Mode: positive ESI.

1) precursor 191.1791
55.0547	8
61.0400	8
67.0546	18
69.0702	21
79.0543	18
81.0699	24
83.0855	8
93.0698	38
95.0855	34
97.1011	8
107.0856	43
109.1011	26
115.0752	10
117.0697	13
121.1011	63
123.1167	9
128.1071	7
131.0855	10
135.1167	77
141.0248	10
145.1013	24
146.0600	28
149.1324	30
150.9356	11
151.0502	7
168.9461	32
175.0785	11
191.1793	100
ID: Ion formula C14H23+; adduct and structure open. RT = 4.8 min.
Assigned peaks: m/z 191.1793 C14H23+ (precursor) | m/z 149.1324 C11H17+ (C3H6 lost) | m/z 135.1167 C10H15+ (C4H8 lost) | m/z 123.1167 C9H15+ (C5H8 lost) | m/z 121.1011 C9H13+ (C5H10 lost) | m/z 109.1011 C8H13+ (C6H10 lost) | m/z 107.0856 C8H11+ (C6H12 lost) | m/z 97.1011 C7H13+ (C7H10 lost) | m/z 95.0855 C7H11+ (C7H12 lost) | m/z 93.0698 C7H9+ (C7H14 lost) | m/z 83.0855 C6H11+ | m/z 81.0699 C6H9+ | m/z 79.0543 C6H7+ | m/z 69.0702 C5H9+ | m/z 67.0546 C5H7+ | m/z 55.0547 C4H7+

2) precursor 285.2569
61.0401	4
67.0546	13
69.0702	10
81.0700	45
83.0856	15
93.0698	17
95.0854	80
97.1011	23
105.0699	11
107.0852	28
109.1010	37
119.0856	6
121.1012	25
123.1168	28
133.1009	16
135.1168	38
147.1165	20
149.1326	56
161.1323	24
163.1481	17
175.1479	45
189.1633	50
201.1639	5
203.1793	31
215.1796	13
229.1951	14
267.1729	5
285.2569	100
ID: Ion formula C21H33+; adduct and structure open. RT = 4.9 min.
Assigned peaks: m/z 285.2569 C21H33+ (precursor) | m/z 229.1951 C17H25+ (C4H8 lost) | m/z 215.1796 C16H23+ (C5H10 lost) | m/z 203.1793 C15H23+ (C6H10 lost) | m/z 201.1639 C15H21+ (C6H12 lost) | m/z 189.1633 C14H21+ (C7H12 lost) | m/z 175.1479 C13H19+ | m/z 163.1481 C12H19+ | m/z 161.1323 C12H17+ | m/z 149.1326 C11H17+ | m/z 147.1165 C11H15+ | m/z 135.1168 C10H15+ | m/z 133.1009 C10H13+ | m/z 123.1168 C9H15+ | m/z 121.1012 C9H13+ | m/z 119.0856 C9H11+ | m/z 109.1010 C8H13+ | m/z 107.0852 C8H11+ | m/z 105.0699 C8H9+ | m/z 97.1011 C7H13+ | m/z 95.0854 C7H11+ | m/z 93.0698 C7H9+ | m/z 83.0856 C6H11+ | m/z 81.0700 C6H9+ | m/z 69.0702 C5H9+ | m/z 67.0546 C5H7+

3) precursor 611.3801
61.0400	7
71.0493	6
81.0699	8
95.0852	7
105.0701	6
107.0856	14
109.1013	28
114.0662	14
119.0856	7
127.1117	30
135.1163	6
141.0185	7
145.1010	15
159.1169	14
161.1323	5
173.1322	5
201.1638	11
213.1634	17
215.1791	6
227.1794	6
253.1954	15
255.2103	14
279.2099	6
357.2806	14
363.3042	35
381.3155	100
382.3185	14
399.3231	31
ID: Ion formula C33H55O10+; adduct and structure open. Class: Steroids and steroid derivatives. RT = 4.6 min.
Assigned peaks: m/z 381.3155 C27H41O+ | m/z 279.2099 C21H27+ | m/z 255.2103 C19H27+ | m/z 253.1954 C19H25+ | m/z 227.1794 C17H23+ | m/z 215.1791 C16H23+ | m/z 213.1634 C16H21+ | m/z 201.1638 C15H21+ | m/z 173.1322 C13H17+ | m/z 161.1323 C12H17+ | m/z 159.1169 C12H15+ | m/z 145.1010 C11H13+ | m/z 141.0185 C6H5O4+ | m/z 135.1163 C10H15+ | m/z 127.1117 C8H15O+ | m/z 119.0856 C9H11+ | m/z 109.1013 C8H13+ | m/z 107.0856 C8H11+ | m/z 105.0701 C8H9+ | m/z 95.0852 C7H11+ | m/z 81.0699 C6H9+ | m/z 71.0493 C4H7O+

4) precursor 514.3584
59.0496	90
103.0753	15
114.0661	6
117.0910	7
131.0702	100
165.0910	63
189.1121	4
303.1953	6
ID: Ion C24H52NO10+, likely [M+NH4]+ of C24H48O10; structure open. RT = 4.6 min.
Assigned peaks: m/z 189.1121 C9H17O4+ | m/z 165.0910 C10H13O2+ | m/z 131.0702 C6H11O3+ | m/z 117.0910 C6H13O2+ | m/z 103.0753 C5H11O2+ | m/z 59.0496 C3H7O+
Chance of each structure for C24H48O10 [M+NH4]+: 0.12 CC(O)COC(C)COC(C)COC(C)COC(C)COC(C)COC(C)COC(C)C(=O)O (in silico) | 0.07 CC(O)COC(C)COC(C)COC(C)C(=O)OC(C)COC(C)COC(C)COC(C)CO | 0.04 CC(O)COC(C)COC(C)COC(C)COC(C)COC(C)COC(C)COCCC(=O)O | 0.77 none of these

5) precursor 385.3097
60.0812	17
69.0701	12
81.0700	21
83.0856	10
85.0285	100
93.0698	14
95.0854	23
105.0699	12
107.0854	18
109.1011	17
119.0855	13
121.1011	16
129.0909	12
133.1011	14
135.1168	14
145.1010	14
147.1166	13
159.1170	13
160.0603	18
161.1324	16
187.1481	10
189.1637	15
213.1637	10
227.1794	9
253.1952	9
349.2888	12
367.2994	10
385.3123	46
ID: Ion formula C26H41O2+; adduct and structure open. RT = 4.5 min.
Assigned peaks: m/z 385.3123 C26H41O2+ (precursor) | m/z 367.2994 C26H39O+ (H2O lost) | m/z 349.2888 C26H37+ (2 H2O lost) | m/z 253.1952 C19H25+ | m/z 227.1794 C17H23+ | m/z 213.1637 C16H21+ | m/z 189.1637 C14H21+ | m/z 187.1481 C14H19+ | m/z 161.1324 C12H17+ | m/z 159.1170 C12H15+ | m/z 147.1166 C11H15+ | m/z 145.1010 C11H13+ | m/z 135.1168 C10H15+ | m/z 133.1011 C10H13+ | m/z 129.0909 C7H13O2+ | m/z 121.1011 C9H13+ | m/z 119.0855 C9H11+ | m/z 109.1011 C8H13+ | m/z 107.0854 C8H11+ | m/z 105.0699 C8H9+ | m/z 95.0854 C7H11+ | m/z 93.0698 C7H9+ | m/z 85.0285 C4H5O2+ | m/z 83.0856 C6H11+ | m/z 81.0700 C6H9+ | m/z 69.0701 C5H9+

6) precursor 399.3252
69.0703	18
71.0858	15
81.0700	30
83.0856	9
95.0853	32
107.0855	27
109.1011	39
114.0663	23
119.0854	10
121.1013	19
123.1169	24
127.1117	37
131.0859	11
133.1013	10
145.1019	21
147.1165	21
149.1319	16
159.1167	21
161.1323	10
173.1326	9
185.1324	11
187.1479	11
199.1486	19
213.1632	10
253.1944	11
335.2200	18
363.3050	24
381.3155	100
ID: Ion formula C27H43O2+; adduct and structure open. RT = 4.6 min.
Assigned peaks: m/z 381.3155 C27H41O+ (H2O lost) | m/z 363.3050 C27H39+ (2 H2O lost) | m/z 253.1944 C19H25+ | m/z 213.1632 C16H21+ | m/z 199.1486 C15H19+ | m/z 187.1479 C14H19+ | m/z 185.1324 C14H17+ | m/z 173.1326 C13H17+ | m/z 161.1323 C12H17+ | m/z 159.1167 C12H15+ | m/z 149.1319 C11H17+ | m/z 147.1165 C11H15+ | m/z 145.1019 C11H13+ | m/z 133.1013 C10H13+ | m/z 131.0859 C10H11+ | m/z 127.1117 C8H15O+ | m/z 123.1169 C9H15+ | m/z 121.1013 C9H13+ | m/z 119.0854 C9H11+ | m/z 109.1011 C8H13+ | m/z 107.0855 C8H11+ | m/z 95.0853 C7H11+ | m/z 83.0856 C6H11+ | m/z 81.0700 C6H9+ | m/z 71.0858 C5H11+ | m/z 69.0703 C5H9+

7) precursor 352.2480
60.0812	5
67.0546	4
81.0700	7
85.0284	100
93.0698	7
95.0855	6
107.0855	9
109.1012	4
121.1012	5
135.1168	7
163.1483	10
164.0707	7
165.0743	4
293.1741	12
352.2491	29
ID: [M+H]+ of CAR 13:3, C20H33NO4 (rule-based lipid annotation). RT = 4.7 min.
Assigned peaks: m/z 352.2491 C20H34NO4+ (precursor) | m/z 293.1741 C17H25O4+ (C3H9N lost) | m/z 164.0707 C9H10NO2+ | m/z 163.1483 C12H19+ | m/z 135.1168 C10H15+ | m/z 121.1012 C9H13+ | m/z 109.1012 C8H13+ | m/z 107.0855 C8H11+ | m/z 95.0855 C7H11+ | m/z 93.0698 C7H9+ | m/z 85.0284 C4H5O2+ | m/z 81.0700 C6H9+ | m/z 67.0546 C5H7+ | m/z 60.0812 C3H10N+

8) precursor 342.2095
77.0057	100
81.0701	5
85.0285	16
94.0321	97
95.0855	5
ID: Ion formula C18H32NO3S+; adduct and structure open. RT = 4.5 min.
Assigned peaks: m/z 95.0855 C7H11+ | m/z 94.0321 C2H8NOS+ | m/z 85.0285 C4H5O2+ | m/z 81.0701 C6H9+ | m/z 77.0057 C2H5OS+

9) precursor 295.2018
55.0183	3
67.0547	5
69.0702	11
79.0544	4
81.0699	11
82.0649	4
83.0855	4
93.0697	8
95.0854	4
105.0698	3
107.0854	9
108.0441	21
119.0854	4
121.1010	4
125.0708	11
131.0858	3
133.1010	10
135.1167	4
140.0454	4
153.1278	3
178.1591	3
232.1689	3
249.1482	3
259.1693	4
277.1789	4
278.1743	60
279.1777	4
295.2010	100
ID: Ion formula C16H27N2O3+; adduct and structure open. RT = 4.6 min.
Assigned peaks: m/z 295.2010 C16H27N2O3+ (precursor) | m/z 278.1743 C16H24NO3+ (NH3 lost) | m/z 249.1482 C15H21O3+ (CH6N2 lost) | m/z 232.1689 C15H22NO+ (CH5NO2 lost) | m/z 178.1591 C12H20N+ | m/z 153.1278 C10H17O+ | m/z 135.1167 C10H15+ | m/z 133.1010 C10H13+ | m/z 131.0858 C10H11+ | m/z 125.0708 C6H9N2O+ | m/z 121.1010 C9H13+ | m/z 119.0854 C9H11+ | m/z 108.0441 C6H6NO+ | m/z 107.0854 C8H11+ | m/z 105.0698 C8H9+ | m/z 95.0854 C7H11+ | m/z 93.0697 C7H9+ | m/z 83.0855 C6H11+ | m/z 82.0649 C5H8N+ | m/z 81.0699 C6H9+ | m/z 79.0544 C6H7+ | m/z 69.0702 C5H9+ | m/z 67.0547 C5H7+ | m/z 55.0183 C3H3O+

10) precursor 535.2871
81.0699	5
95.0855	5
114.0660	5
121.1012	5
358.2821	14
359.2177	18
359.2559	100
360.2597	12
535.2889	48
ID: Ion C27H44NaO9+, likely [M+Na]+ of C27H44O9; structure open. RT = 4.5 min.
Assigned peaks: m/z 535.2889 C27H44NaO9+ (precursor) | m/z 359.2559 C21H36NaO3+ | m/z 359.2177 C20H32NaO4+ | m/z 121.1012 C9H13+ | m/z 95.0855 C7H11+ | m/z 81.0699 C6H9+

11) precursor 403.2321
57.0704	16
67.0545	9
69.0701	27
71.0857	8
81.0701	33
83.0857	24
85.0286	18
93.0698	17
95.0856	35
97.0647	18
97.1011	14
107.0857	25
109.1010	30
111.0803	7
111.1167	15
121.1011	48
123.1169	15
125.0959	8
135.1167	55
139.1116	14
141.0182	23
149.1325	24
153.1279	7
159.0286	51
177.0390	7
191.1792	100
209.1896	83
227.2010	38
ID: Ion formula C20H35O8+; adduct and structure open. RT = 4.8 min.
Assigned peaks: m/z 227.2010 C14H27O2+ | m/z 209.1896 C14H25O+ | m/z 191.1792 C14H23+ | m/z 177.0390 C6H9O6+ | m/z 159.0286 C6H7O5+ | m/z 153.1279 C10H17O+ | m/z 149.1325 C11H17+ | m/z 141.0182 C6H5O4+ | m/z 139.1116 C9H15O+ | m/z 135.1167 C10H15+ | m/z 125.0959 C8H13O+ | m/z 123.1169 C9H15+ | m/z 121.1011 C9H13+ | m/z 111.1167 C8H15+ | m/z 111.0803 C7H11O+ | m/z 109.1010 C8H13+ | m/z 107.0857 C8H11+ | m/z 97.1011 C7H13+ | m/z 97.0647 C6H9O+ | m/z 95.0856 C7H11+ | m/z 93.0698 C7H9+ | m/z 85.0286 C4H5O2+ | m/z 83.0857 C6H11+ | m/z 81.0701 C6H9+ | m/z 71.0857 C5H11+ | m/z 69.0701 C5H9+ | m/z 67.0545 C5H7+ | m/z 57.0704 C4H9+

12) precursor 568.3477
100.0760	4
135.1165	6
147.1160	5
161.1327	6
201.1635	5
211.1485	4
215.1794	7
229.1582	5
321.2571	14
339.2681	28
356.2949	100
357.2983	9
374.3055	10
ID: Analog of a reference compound (CC(CCC(=O)O)C1CCC2C3CCC4CC(OC5OC(C(=O)O)C(O)C(O)C5O)CCC4(C)C3CC(O)C12C); mass difference -0.9840, +HN -O. 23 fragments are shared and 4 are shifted. Likely C30H49NO9, observed as [M+H]+. The link is tentative. RT = 4.6 min.
Assigned peaks: m/z 356.2949 C24H38NO+ | m/z 339.2681 C24H35O+ | m/z 229.1582 C16H21O+ | m/z 215.1794 C16H23+ | m/z 211.1485 C16H19+ | m/z 201.1635 C15H21+ | m/z 161.1327 C12H17+ | m/z 147.1160 C11H15+ | m/z 135.1165 C10H15+

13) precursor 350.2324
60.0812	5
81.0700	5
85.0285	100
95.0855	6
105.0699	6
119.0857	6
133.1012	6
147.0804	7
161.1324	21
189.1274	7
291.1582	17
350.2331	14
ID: Ion formula C20H32NO4+; adduct and structure open. RT = 4.6 min.
Assigned peaks: m/z 350.2331 C20H32NO4+ (precursor) | m/z 291.1582 C17H23O4+ (C3H9N lost) | m/z 189.1274 C13H17O+ | m/z 161.1324 C12H17+ | m/z 147.0804 C10H11O+ | m/z 133.1012 C10H13+ | m/z 119.0857 C9H11+ | m/z 105.0699 C8H9+ | m/z 95.0855 C7H11+ | m/z 85.0285 C4H5O2+ | m/z 81.0700 C6H9+ | m/z 60.0812 C3H10N+

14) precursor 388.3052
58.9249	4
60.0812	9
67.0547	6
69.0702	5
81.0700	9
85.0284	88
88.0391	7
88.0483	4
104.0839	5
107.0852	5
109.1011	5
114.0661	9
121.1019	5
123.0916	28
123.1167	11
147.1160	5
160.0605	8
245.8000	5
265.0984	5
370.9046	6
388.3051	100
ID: Level 3: CAR 14:0;O | C21H41NO5 | [M+H]+. RT = 4.8 min.
Assigned peaks: m/z 388.3051 C21H42NO5+ (precursor) | m/z 160.0605 C6H10NO4+ | m/z 147.1160 C11H15+ | m/z 123.1167 C9H15+ | m/z 121.1019 C9H13+ | m/z 109.1011 C8H13+ | m/z 107.0852 C8H11+ | m/z 88.0391 C3H6NO2+ | m/z 85.0284 C4H5O2+ | m/z 81.0700 C6H9+ | m/z 69.0702 C5H9+ | m/z 67.0547 C5H7+ | m/z 60.0812 C3H10N+

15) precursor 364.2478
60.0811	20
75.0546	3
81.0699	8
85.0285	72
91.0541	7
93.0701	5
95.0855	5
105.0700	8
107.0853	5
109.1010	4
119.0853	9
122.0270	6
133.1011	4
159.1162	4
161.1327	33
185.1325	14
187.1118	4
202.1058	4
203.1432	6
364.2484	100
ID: Ion formula C21H34NO4+; adduct and structure open. Class: Fatty Acyls. RT = 4.7 min.
Assigned peaks: m/z 364.2484 C21H34NO4+ (precursor) | m/z 203.1432 C14H19O+ | m/z 187.1118 C13H15O+ | m/z 185.1325 C14H17+ | m/z 161.1327 C12H17+ | m/z 159.1162 C12H15+ | m/z 133.1011 C10H13+ | m/z 119.0853 C9H11+ | m/z 109.1010 C8H13+ | m/z 107.0853 C8H11+ | m/z 105.0700 C8H9+ | m/z 95.0855 C7H11+ | m/z 93.0701 C7H9+ | m/z 91.0541 C7H7+ | m/z 85.0285 C4H5O2+ | m/z 81.0699 C6H9+ | m/z 60.0811 C3H10N+

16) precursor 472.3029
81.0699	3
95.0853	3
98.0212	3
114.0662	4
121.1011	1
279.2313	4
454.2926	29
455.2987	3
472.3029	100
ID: Ion C26H43NNaO5+, likely [M+Na]+ of C26H43NO5; structure open. RT = 4.8 min.
Assigned peaks: m/z 472.3029 C26H43NNaO5+ (precursor) | m/z 454.2926 C26H41NNaO4+ (H2O lost) | m/z 279.2313 C18H31O2+ | m/z 121.1011 C9H13+ | m/z 98.0212 C2H5NNaO2+ | m/z 95.0853 C7H11+ | m/z 81.0699 C6H9+

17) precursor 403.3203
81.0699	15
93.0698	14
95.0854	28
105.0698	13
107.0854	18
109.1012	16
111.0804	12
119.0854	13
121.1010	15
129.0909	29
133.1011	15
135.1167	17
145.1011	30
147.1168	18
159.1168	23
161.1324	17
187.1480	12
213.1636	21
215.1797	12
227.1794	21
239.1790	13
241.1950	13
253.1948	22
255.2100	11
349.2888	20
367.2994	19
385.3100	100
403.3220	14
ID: Ion formula C26H43O3+; adduct and structure open. RT = 4.5 min.
Assigned peaks: m/z 403.3220 C26H43O3+ (precursor) | m/z 385.3100 C26H41O2+ (H2O lost) | m/z 367.2994 C26H39O+ (2 H2O lost) | m/z 349.2888 C26H37+ (3 H2O lost) | m/z 255.2100 C19H27+ | m/z 241.1950 C18H25+ | m/z 227.1794 C17H23+ | m/z 215.1797 C16H23+ | m/z 213.1636 C16H21+ | m/z 187.1480 C14H19+ | m/z 161.1324 C12H17+ | m/z 159.1168 C12H15+ | m/z 147.1168 C11H15+ | m/z 145.1011 C11H13+ | m/z 135.1167 C10H15+ | m/z 133.1011 C10H13+ | m/z 129.0909 C7H13O2+ | m/z 121.1010 C9H13+ | m/z 119.0854 C9H11+ | m/z 111.0804 C7H11O+ | m/z 109.1012 C8H13+ | m/z 107.0854 C8H11+ | m/z 105.0698 C8H9+ | m/z 95.0854 C7H11+ | m/z 93.0698 C7H9+ | m/z 81.0699 C6H9+

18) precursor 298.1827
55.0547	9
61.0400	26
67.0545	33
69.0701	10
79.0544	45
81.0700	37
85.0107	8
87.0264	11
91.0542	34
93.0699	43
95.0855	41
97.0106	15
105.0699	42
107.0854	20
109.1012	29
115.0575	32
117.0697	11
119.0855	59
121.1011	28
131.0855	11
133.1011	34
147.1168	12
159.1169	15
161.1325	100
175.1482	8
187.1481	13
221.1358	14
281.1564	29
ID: Ion formula probably C16H28NO2S+. Another ion of the same compound would help confirm this. RT = 4.6 min.
Assigned peaks: m/z 281.1564 C16H25O2S+ (NH3 lost) | m/z 187.1481 C14H19+ | m/z 175.1482 C13H19+ | m/z 161.1325 C12H17+ | m/z 159.1169 C12H15+ | m/z 147.1168 C11H15+ | m/z 133.1011 C10H13+ | m/z 131.0855 C10H11+ | m/z 121.1011 C9H13+ | m/z 119.0855 C9H11+ | m/z 117.0697 C9H9+ | m/z 115.0575 C6H11S+ | m/z 109.1012 C8H13+ | m/z 107.0854 C8H11+ | m/z 105.0699 C8H9+ | m/z 97.0106 C5H5S+ | m/z 95.0855 C7H11+ | m/z 93.0699 C7H9+ | m/z 91.0542 C7H7+ | m/z 87.0264 C4H7S+ | m/z 85.0107 C4H5S+ | m/z 81.0700 C6H9+ | m/z 79.0544 C6H7+ | m/z 69.0701 C5H9+ | m/z 67.0545 C5H7+ | m/z 55.0547 C4H7+

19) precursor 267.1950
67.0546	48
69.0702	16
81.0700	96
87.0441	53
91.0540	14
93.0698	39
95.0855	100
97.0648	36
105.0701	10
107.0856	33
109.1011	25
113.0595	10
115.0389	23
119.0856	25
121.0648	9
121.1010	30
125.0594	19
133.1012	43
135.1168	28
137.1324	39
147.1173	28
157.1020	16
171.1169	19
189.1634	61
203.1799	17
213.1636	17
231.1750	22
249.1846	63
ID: Ion formula C16H27O3+; adduct and structure open. RT = 4.9 min.
Assigned peaks: m/z 249.1846 C16H25O2+ (H2O lost) | m/z 231.1750 C16H23O+ (2 H2O lost) | m/z 213.1636 C16H21+ (3 H2O lost) | m/z 203.1799 C15H23+ (CH2O2 + H2O lost) | m/z 189.1634 C14H21+ (C2H6O3 lost) | m/z 171.1169 C13H15+ (C3H12O3 lost) | m/z 147.1173 C11H15+ | m/z 137.1324 C10H17+ | m/z 135.1168 C10H15+ | m/z 133.1012 C10H13+ | m/z 125.0594 C7H9O2+ | m/z 121.1010 C9H13+ | m/z 121.0648 C8H9O+ | m/z 119.0856 C9H11+ | m/z 115.0389 C5H7O3+ | m/z 113.0595 C6H9O2+ | m/z 109.1011 C8H13+ | m/z 107.0856 C8H11+ | m/z 105.0701 C8H9+ | m/z 97.0648 C6H9O+ | m/z 95.0855 C7H11+ | m/z 93.0698 C7H9+ | m/z 91.0540 C7H7+ | m/z 87.0441 C4H7O2+ | m/z 81.0700 C6H9+ | m/z 69.0702 C5H9+ | m/z 67.0546 C5H7+

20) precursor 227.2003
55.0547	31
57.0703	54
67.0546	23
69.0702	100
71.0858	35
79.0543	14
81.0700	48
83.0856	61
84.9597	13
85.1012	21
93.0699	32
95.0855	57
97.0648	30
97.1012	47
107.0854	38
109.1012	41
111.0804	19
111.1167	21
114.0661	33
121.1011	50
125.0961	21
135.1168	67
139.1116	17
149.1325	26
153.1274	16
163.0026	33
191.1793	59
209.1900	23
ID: Ion formula C14H27O2+; adduct and structure open. RT = 4.7 min.
Assigned peaks: m/z 209.1900 C14H25O+ (H2O lost) | m/z 191.1793 C14H23+ (2 H2O lost) | m/z 153.1274 C10H17O+ (C4H10O lost) | m/z 149.1325 C11H17+ (C3H10O2 lost) | m/z 139.1116 C9H15O+ (C5H12O lost) | m/z 125.0961 C8H13O+ | m/z 121.1011 C9H13+ | m/z 111.1167 C8H15+ | m/z 111.0804 C7H11O+ | m/z 109.1012 C8H13+ | m/z 107.0854 C8H11+ | m/z 97.1012 C7H13+ | m/z 97.0648 C6H9O+ | m/z 95.0855 C7H11+ | m/z 93.0699 C7H9+ | m/z 85.1012 C6H13+ | m/z 83.0856 C6H11+ | m/z 81.0700 C6H9+ | m/z 79.0543 C6H7+ | m/z 71.0858 C5H11+ | m/z 69.0702 C5H9+ | m/z 67.0546 C5H7+ | m/z 57.0703 C4H9+ | m/z 55.0547 C4H7+

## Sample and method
Sample origin: Homo sapiens
MS platform: Q Exactive
Sample metadata: method: C18 RP-UHPLC, positive mode, Q Exactive; clinical group: type 1 diabetes, overweight; material: urine
Dataset: IIN - Seed Urine Data
